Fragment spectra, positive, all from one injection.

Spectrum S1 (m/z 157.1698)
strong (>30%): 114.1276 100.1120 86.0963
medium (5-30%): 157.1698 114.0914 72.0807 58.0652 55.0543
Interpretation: Likely formula C9H20N2 ([M+H]+, ion C9H21N2+). (p = 0.94). Retention time: 1.0 min.
Assigned peaks: 55.0543 C4H7+; 58.0652 C3H8N+ (C6H13N lost); 72.0807 C4H10N+ (C5H11N lost); 86.0963 C5H12N+ (C4H9N lost); 100.1120 C6H14N+ (C3H7N lost); 114.1276 C7H16N+ (C2H5N lost); 157.1698 precursor

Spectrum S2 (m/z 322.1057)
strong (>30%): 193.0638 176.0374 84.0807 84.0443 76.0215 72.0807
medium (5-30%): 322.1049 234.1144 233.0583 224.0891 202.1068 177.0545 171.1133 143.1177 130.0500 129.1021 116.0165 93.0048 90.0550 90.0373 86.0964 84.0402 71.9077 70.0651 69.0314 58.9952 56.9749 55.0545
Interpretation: Likely formula C11H19N3O6S ([M+H]+, ion C11H20N3O6S+). Likely class: Carboxylic acids and derivatives. (p = 0.95). Retention time: 1.1 min.
Structure candidates for C11H19N3O6S [M+H]+, most likely first: COC(=O)CNC(=O)C(CS)NC(=O)CCC(N)C(=O)O (50%); other (50%)
Assigned peaks: 55.0545 C4H7+; 58.9952 C2H3S+; 70.0651 C4H8N+; 72.0807 C4H10N+; 76.0215 C2H6NS+; 84.0443 C4H6NO+; 84.0807 C5H10N+; 86.0964 C5H12N+; 90.0373 C3H8NS+; 90.0550 C3H8NO2+; 116.0165 C4H6NOS+; 129.1021 C6H13N2O+; 130.0500 C5H8NO3+; 143.1177 C7H15N2O+; 171.1133 C8H15N2O2+; 176.0374 C6H10NO3S+; 177.0545 C10H9O3+; 193.0638 C6H13N2O3S+; 202.1068 C9H16NO4+; 233.0583 C8H13N2O4S+ (C3H7NO2 lost); 322.1049 precursor

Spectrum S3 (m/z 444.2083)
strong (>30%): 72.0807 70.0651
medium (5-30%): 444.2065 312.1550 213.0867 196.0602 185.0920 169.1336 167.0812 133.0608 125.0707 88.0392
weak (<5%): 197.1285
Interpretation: Likely formula C18H29N5O8 ([M+H]+, ion C18H30N5O8+). Likely class: Polypeptides. (p = 1.00). Retention time: 1.1 min.
Structure candidates for C18H29N5O8 [M+H]+, most likely first: CC(C)C(NC(=O)C1CCCN1C(=O)C(N)CC(=O)O)C(=O)NC(CC(N)=O)C(=O)O (in silico) (18%); other (82%)
Assigned peaks: 70.0651 C4H8N+; 72.0807 C4H10N+; 88.0392 C3H6NO2+; 125.0707 C6H9N2O+; 133.0608 C4H9N2O3+; 167.0812 C8H11N2O2+; 169.1336 C9H17N2O+; 185.0920 C8H13N2O3+; 196.0602 C9H10NO4+; 197.1285 C10H17N2O2+; 213.0867 C9H13N2O4+; 312.1550 C14H22N3O5+; 444.2065 precursor

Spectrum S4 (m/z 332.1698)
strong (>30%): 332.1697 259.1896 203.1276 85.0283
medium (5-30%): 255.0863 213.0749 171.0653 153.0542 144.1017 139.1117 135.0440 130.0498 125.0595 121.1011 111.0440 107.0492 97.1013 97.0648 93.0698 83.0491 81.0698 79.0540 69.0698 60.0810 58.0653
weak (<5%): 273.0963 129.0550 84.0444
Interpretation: Composition C15H26NO7+; not identified further. (p = 0.93). Retention time: 1.2 min.
Assigned peaks: 58.0653 C3H8N+; 60.0810 C3H10N+; 69.0698 C5H9+; 79.0540 C6H7+; 81.0698 C6H9+; 83.0491 C5H7O+; 84.0444 C4H6NO+; 85.0283 C4H5O2+; 93.0698 C7H9+; 97.0648 C6H9O+; 97.1013 C7H13+; 107.0492 C7H7O+; 111.0440 C6H7O2+; 121.1011 C9H13+; 125.0595 C7H9O2+; 129.0550 C6H9O3+; 130.0498 C5H8NO3+; 135.0440 C8H7O2+; 139.1117 C9H15O+; 144.1017 C7H14NO2+; 153.0542 C8H9O3+; 171.0653 C8H11O4+; 203.1276 C10H19O4+; 213.0749 C10H13O5+; 255.0863 C12H15O6+ (C3H11NO lost); 273.0963 C12H17O7+ (C3H9N lost); 332.1697 precursor

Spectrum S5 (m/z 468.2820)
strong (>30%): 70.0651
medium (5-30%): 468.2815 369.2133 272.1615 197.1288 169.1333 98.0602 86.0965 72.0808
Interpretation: Likely formula C22H37N5O6 ([M+H]+, ion C22H38N5O6+). Likely class: Polypeptides. (p = 0.96). Retention time: 3.5 min.
Structure candidates for C22H37N5O6 [M+H]+, most likely first: CC(C)C(N)C(=O)N1CCCC1C(=O)N1CCCC1C(=O)NC(C(=O)NCC(=O)O)C(C)C (in silico) (20%); other (80%)
Assigned peaks: 70.0651 C4H8N+; 72.0808 C4H10N+; 86.0965 C5H12N+; 98.0602 C5H8NO+; 169.1333 C9H17N2O+; 197.1288 C10H17N2O2+; 369.2133 C17H29N4O5+ (C5H9NO lost); 468.2815 precursor

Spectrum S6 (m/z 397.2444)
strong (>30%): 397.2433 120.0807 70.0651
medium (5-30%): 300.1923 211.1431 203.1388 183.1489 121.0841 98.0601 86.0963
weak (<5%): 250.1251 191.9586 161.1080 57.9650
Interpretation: Likely formula C19H32N4O5 ([M+H]+, ion C19H33N4O5+). Likely class: Polypeptides. (p = 0.92). Retention time: 3.8 min.
Structure candidates for C19H32N4O5 [M+H]+, most likely first: CC(C)CC(NC(=O)C1CCCN1C(=O)C1CCCN1)C(=O)NC(C)C(=O)O (in silico) (17%); CCC(C)C(NC(=O)C1CCCN1C(=O)C1CCCN1)C(=O)NC(C)C(=O)O (in silico) (4%); other (79%)
Assigned peaks: 70.0651 C4H8N+; 86.0963 C5H12N+; 98.0601 C5H8NO+; 120.0807 C8H10N+; 161.1080 C10H13N2+; 183.1489 C10H19N2O+; 203.1388 C9H19N2O3+; 211.1431 C11H19N2O2+; 300.1923 C14H26N3O4+ (C5H7NO lost); 397.2433 precursor

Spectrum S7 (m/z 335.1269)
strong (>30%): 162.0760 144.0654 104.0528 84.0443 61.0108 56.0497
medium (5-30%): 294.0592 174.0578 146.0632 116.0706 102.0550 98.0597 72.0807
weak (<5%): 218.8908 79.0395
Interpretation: Likely formula C13H22N2O6S ([M+H]+, ion C13H23N2O6S+). (p = 0.94). Retention time: 3.9 min.
Structure candidates for C13H22N2O6S [M+H]+, most likely first: COC(=O)C(CCC(=O)O)NC(=O)C(CCSC)NC(C)=O (in silico) (20%); other (80%)
Assigned peaks: 56.0497 C3H6N+; 61.0108 C2H5S+; 72.0807 C4H10N+; 79.0395 C2H7O3+; 84.0443 C4H6NO+; 98.0597 C5H8NO+; 102.0550 C4H8NO2+; 104.0528 C4H10NS+; 116.0706 C5H10NO2+; 144.0654 C6H10NO3+; 146.0632 C6H12NOS+; 162.0760 C6H12NO4+; 174.0578 C7H12NO2S+

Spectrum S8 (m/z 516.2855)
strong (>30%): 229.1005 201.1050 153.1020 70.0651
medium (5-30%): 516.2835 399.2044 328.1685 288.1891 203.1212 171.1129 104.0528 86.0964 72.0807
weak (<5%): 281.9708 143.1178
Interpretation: Likely formula C23H41N5O6S ([M+H]+, ion C23H42N5O6S+). Likely class: Polypeptides. (p = 0.95). Retention time: 4.1 min.
Structure candidates for C23H41N5O6S [M+H]+, most likely first: CSCCC(NC(=O)C1CCCN1)C(=O)NC(CC(C)C)C(=O)NCC(=O)NC(C(=O)O)C(C)C (in silico) (13%); CCC(C)C(NC(=O)C(CCSC)NC(=O)C1CCCN1)C(=O)NCC(=O)NC(C(=O)O)C(C)C (in silico) (3%); other (84%)
Assigned peaks: 70.0651 C4H8N+; 72.0807 C4H10N+; 86.0964 C5H12N+; 104.0528 C4H10NS+; 143.1178 C7H15N2O+; 153.1020 C8H13N2O+; 171.1129 C8H15N2O2+; 201.1050 C9H17N2OS+; 203.1212 C9H19N2OS+; 328.1685 C15H26N3O3S+; 399.2044 C18H31N4O4S+; 516.2835 precursor

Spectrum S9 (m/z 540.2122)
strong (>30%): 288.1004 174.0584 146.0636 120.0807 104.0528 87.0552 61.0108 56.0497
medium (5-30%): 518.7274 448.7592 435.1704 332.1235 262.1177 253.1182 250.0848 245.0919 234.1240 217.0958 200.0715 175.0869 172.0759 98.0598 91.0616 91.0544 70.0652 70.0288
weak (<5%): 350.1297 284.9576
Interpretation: Likely formula C23H33N5O8S ([M+H]+, ion C23H34N5O8S+). Likely class: Polypeptides. (p = 0.97). Retention time: 4.3 min.
Structure candidates for C23H33N5O8S [M+H]+, most likely first: CSCCC(NC(C)=O)C(=O)NC(CC(N)=O)C(=O)NC(Cc1ccccc1)C(=O)NC(CO)C(=O)O (in silico) (23%); other (77%)
Assigned peaks: 56.0497 C3H6N+; 61.0108 C2H5S+; 70.0288 C3H4NO+; 70.0652 C4H8N+; 87.0552 C3H7N2O+; 91.0544 C7H7+; 98.0598 C5H8NO+; 104.0528 C4H10NS+; 120.0807 C8H10N+; 146.0636 C6H12NOS+; 172.0759 C11H10NO+; 174.0584 C7H12NO2S+; 175.0869 C10H11N2O+; 234.1240 C12H16N3O2+; 250.0848 C8H16N3O4S+; 253.1182 C12H17N2O4+; 262.1177 C13H16N3O3+; 288.1004 C11H18N3O4S+; 350.1297 C11H20N5O8+

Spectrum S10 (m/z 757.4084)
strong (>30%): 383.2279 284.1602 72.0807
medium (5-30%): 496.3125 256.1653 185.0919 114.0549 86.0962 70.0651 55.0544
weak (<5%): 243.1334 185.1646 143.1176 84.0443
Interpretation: Likely formula C33H56N8O12 ([M+H]+, ion C33H57N8O12+). Likely class: Carboxylic acids and derivatives. (p = 0.97). Retention time: 4.4 min.
Assigned peaks: 55.0544 C4H7+; 70.0651 C4H8N+; 72.0807 C4H10N+; 84.0443 C4H6NO+; 86.0962 C5H12N+; 114.0549 C5H8NO2+; 143.1176 C7H15N2O+; 185.0919 C8H13N2O3+; 185.1646 C10H21N2O+; 243.1334 C11H19N2O4+; 256.1653 C12H22N3O3+; 284.1602 C13H22N3O4+

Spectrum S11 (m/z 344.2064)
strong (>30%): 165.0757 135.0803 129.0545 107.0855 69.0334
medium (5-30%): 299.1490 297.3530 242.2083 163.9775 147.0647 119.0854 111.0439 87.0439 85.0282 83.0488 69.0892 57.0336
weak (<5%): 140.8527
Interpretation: Best ion formula, uncertain: C17H30NO6+. (p = 0.64). Retention time: 4.5 min.
Assigned peaks: 57.0336 C3H5O+; 69.0334 C4H5O+; 83.0488 C5H7O+; 85.0282 C4H5O2+; 87.0439 C4H7O2+; 107.0855 C8H11+; 111.0439 C6H7O2+; 119.0854 C9H11+; 129.0545 C6H9O3+; 135.0803 C9H11O+; 147.0647 C6H11O4+; 165.0757 C6H13O5+; 299.1490 C15H23O6+ (C2H7N lost)

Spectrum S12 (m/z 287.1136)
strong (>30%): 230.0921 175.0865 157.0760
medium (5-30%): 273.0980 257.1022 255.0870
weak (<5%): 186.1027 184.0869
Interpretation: Likely formula C14H14N4O3 ([M+H]+, ion C14H15N4O3+). (p = 0.96). Retention time: 4.5 min.
Structure candidates for C14H14N4O3 [M+H]+, most likely first: 10-(methoxymethyl)-7,8-dimethylbenzo[g]pteridine-2,4-dione, COCn1c2nc(=O)[nH]c(=O)c-2nc2cc(C)c(C)cc21 (32%); 10-(2-hydroxyethyl)-7,8-dimethylbenzo[g]pteridine-2,4-dione, Cc1cc2nc3c(=O)[nH]c(=O)nc-3n(CCO)c2cc1C (8%); COCn1c(=O)nc(O)c2nc3cc(C)c(C)cc3nc21 (in silico) (4%); Cc1cc2c(cc1C)[n+]([O-])c1c(=O)n(C)c(=O)nc-1n2C (3%); other (53%)
Assigned peaks: 157.0760 C10H9N2+; 175.0865 C10H11N2O+; 184.0869 C11H10N3+; 186.1027 C11H12N3+; 230.0921 C12H12N3O2+ (C2H3NO lost); 255.0870 C13H11N4O2+ (CH4O lost); 257.1022 C13H13N4O2+ (CH2O lost); 273.0980 C13H13N4O3+ (CH2 lost)

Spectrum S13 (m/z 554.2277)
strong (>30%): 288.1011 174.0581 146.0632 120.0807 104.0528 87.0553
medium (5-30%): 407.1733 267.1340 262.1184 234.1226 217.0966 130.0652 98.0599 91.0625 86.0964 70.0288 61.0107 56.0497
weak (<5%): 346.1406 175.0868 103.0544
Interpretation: Likely formula C24H35N5O8S ([M+H]+, ion C24H36N5O8S+). (p = 0.99). Retention time: 4.6 min.
Assigned peaks: 56.0497 C3H6N+; 61.0107 C2H5S+; 70.0288 C3H4NO+; 86.0964 C5H12N+; 87.0553 C3H7N2O+; 98.0599 C5H8NO+; 103.0544 C8H7+; 104.0528 C4H10NS+; 120.0807 C8H10N+; 130.0652 C9H8N+; 146.0632 C6H12NOS+; 174.0581 C7H12NO2S+; 175.0868 C10H11N2O+; 217.0966 C12H13N2O2+; 234.1226 C12H16N3O2+; 262.1184 C13H16N3O3+; 267.1340 C13H19N2O4+

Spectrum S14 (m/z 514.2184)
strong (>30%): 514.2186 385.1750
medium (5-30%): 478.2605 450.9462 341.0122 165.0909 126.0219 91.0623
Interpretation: Likely formula C21H37N3O8S ([M+Na]+, ion C21H37N3NaO8S+). Likely class: Carboxylic acids and derivatives. This ion alone may not settle the call. (p = 0.92). Retention time: 5.5 min.
Assigned peaks: 126.0219 C2H8NO3S+; 165.0909 C10H13O2+; 385.1750 C16H30N2NaO5S+; 514.2186 precursor

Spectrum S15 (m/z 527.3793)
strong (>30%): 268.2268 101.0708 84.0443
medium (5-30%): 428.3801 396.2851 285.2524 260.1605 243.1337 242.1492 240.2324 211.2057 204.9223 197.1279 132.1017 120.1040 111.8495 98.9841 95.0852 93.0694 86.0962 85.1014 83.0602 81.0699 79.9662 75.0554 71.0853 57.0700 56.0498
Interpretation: Likely formula C27H50N4O6 ([M+H]+, ion C27H51N4O6+). Likely class: Carboxylic acids and derivatives. (p = 0.97). Retention time: 7.5 min.
Assigned peaks: 56.0498 C3H6N+; 57.0700 C4H9+; 71.0853 C5H11+; 75.0554 C2H7N2O+; 81.0699 C6H9+; 83.0602 C4H7N2+; 84.0443 C4H6NO+; 85.1014 C6H13+; 86.0962 C5H12N+; 93.0694 C7H9+; 95.0852 C7H11+; 101.0708 C4H9N2O+; 132.1017 C6H14NO2+; 197.1279 C10H17N2O2+; 211.2057 C14H27O+; 240.2324 C15H30NO+; 242.1492 C11H20N3O3+; 243.1337 C11H19N2O4+; 260.1605 C11H22N3O4+; 268.2268 C16H30NO2+; 285.2524 C16H33N2O2+; 396.2851 C21H38N3O4+

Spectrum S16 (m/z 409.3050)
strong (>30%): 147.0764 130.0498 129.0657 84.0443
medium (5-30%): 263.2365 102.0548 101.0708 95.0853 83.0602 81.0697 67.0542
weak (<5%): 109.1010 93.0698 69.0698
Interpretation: Composition C23H41N2O4+; not identified further. Likely class: Carboxylic acids and derivatives. (p = 1.00). Retention time: 7.6 min.
Assigned peaks: 67.0542 C5H7+; 69.0698 C5H9+; 81.0697 C6H9+; 83.0602 C4H7N2+; 84.0443 C4H6NO+; 93.0698 C7H9+; 95.0853 C7H11+; 101.0708 C4H9N2O+; 102.0548 C4H8NO2+; 109.1010 C8H13+; 129.0657 C5H9N2O2+; 130.0498 C5H8NO3+; 147.0764 C5H11N2O3+; 263.2365 C18H31O+

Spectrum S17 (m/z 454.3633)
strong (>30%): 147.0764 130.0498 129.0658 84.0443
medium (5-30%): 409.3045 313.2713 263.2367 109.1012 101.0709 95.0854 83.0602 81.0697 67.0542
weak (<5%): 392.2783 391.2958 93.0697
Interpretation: Likely formula C25H44N2O4 ([M+NH4]+, ion C25H48N3O4+). (p = 0.90). Retention time: 7.7 min.
Assigned peaks: 67.0542 C5H7+; 81.0697 C6H9+; 83.0602 C4H7N2+; 84.0443 C4H6NO+; 93.0697 C7H9+; 95.0854 C7H11+; 101.0709 C4H9N2O+; 109.1012 C8H13+; 129.0658 C5H9N2O2+; 130.0498 C5H8NO3+; 147.0764 C5H11N2O3+; 263.2367 C18H31O+; 391.2958 C23H39N2O3+ (C2H9NO lost); 409.3045 C23H41N2O4+ (C2H7N lost)

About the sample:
Source: Mus musculus
Mass spectrometer: Q Exactive
Study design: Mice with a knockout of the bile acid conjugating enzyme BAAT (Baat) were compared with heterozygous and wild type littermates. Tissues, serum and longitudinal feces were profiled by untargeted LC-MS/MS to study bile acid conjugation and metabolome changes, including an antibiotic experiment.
Material: liver
Extract: 70% methanol
Genotype: wild type
Data set: BAAT knockout mouse metabolome
